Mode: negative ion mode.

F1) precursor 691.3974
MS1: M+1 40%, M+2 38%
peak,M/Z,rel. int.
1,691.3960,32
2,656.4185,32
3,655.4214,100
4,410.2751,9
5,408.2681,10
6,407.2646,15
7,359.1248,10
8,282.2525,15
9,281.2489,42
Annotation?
C39H60ClO8-; most likely C39H60O8 as [M+Cl]-. No structure assigned. This ion alone may not settle the call. It comes off at 9.2 min.
Peak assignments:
- 281.2489 = C18H33O2-
- 407.2646 = C20H39O8-
- 408.2681 = C27H36O3-•
- 655.4214 = C39H59O8-
- 691.3960 = precursor

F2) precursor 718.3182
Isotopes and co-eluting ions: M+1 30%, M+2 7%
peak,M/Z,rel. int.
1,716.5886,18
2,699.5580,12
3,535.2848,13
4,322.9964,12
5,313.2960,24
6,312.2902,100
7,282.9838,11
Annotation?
Formula only (level 4): C34H44F3N7O7, [M-H]-. It comes off at 10.3 min.
Peak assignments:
- 312.2902 = C19H38NO2-

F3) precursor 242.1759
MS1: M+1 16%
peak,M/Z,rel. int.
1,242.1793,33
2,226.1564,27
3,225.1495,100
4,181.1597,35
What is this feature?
C13H24NO3-; most likely C13H25NO3 as [M-H]-. No structure assigned. It comes off at 9.6 min.
Ranked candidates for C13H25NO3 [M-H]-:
- 13-amino-13-oxotridecanoic acid, NC(=O)CCCCCCCCCCCC(=O)O (in silico) (17%)
- other (83%)
Peak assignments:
- 181.1597 = C12H21O-
- 225.1495 = C13H21O3-

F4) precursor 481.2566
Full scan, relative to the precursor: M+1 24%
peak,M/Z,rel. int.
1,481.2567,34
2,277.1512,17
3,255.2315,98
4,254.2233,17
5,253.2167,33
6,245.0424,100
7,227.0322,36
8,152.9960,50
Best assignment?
LPG 16:1, C22H43O9P, [M-H]-; lysophosphatidylglycerol by its class-specific fragments. The chain is known only by its carbons and double bonds. It comes off at 7.1 min.
Peak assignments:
- 152.9960 = C3H6O5P-
- 227.0322 = C6H12O7P-
- 245.0424 = C6H14O8P-
- 253.2167 = C16H29O2-
- 481.2567 = precursor

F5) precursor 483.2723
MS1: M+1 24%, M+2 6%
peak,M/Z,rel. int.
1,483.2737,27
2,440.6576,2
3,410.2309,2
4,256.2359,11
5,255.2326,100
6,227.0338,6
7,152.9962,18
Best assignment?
LPG 16:0, C22H45O9P, [M-H]-; lysophosphatidylglycerol by its class-specific fragments. The spectrum gives chain length, not branching or attachment site. It comes off at 7.2 min.
Peak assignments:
- 152.9962 = C3H6O5P-
- 255.2326 = C16H31O2-
- 483.2737 = precursor

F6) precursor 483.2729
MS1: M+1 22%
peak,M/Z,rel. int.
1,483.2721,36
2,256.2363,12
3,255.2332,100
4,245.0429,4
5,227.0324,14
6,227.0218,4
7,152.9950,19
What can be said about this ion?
LPG 16:0, C22H45O9P, [M-H]-; lysophosphatidylglycerol by its class-specific fragments. The spectrum gives chain length, not branching or attachment site. It comes off at 7.2 min.
Peak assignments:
- 152.9950 = C3H6O5P-
- 227.0324 = C6H12O7P-
- 245.0429 = C6H14O8P-
- 255.2332 = C16H31O2-
- 483.2721 = precursor

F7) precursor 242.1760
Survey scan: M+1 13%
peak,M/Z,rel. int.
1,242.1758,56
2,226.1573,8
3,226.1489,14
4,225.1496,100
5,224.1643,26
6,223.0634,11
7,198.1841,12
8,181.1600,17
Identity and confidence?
C13H24NO3-; most likely C13H25NO3 as [M-H]-. No structure assigned. Class: Fatty Acyls. It comes off at 9.5 min.
Ranked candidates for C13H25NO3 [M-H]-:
- 13-amino-13-oxotridecanoic acid, NC(=O)CCCCCCCCCCCC(=O)O (in silico) (18%)
- other (82%)
Peak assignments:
- 181.1600 = C12H21O-
- 225.1496 = C13H21O3-
- 242.1758 = precursor

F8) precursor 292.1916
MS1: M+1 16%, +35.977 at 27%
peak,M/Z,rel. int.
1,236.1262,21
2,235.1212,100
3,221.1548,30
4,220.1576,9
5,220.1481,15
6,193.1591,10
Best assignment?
C17H26NO3-; most likely C17H27NO3 as [M-H]-. No structure assigned. It comes off at 6.3 min.
Peak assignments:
- 193.1591 = C13H21O-
- 221.1548 = C14H21O2-
- 235.1212 = C13H17NO3-•

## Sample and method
Species: Asparagopsis taxiformis
Instrument: Bruker timsTOF
Study design: Seasonal survey of the red alga Asparagopsis taxiformis at Mediterranean sites, linking metabolite profiles to season and seawater temperature. Extracts of gametophytes were separated into crude and vacuum liquid chromatography fractions and profiled by LC-MS/MS.
Material: gametophyte thalli
Time: Summer
Sampling year: 2021
This injection: sample source: sample
Study: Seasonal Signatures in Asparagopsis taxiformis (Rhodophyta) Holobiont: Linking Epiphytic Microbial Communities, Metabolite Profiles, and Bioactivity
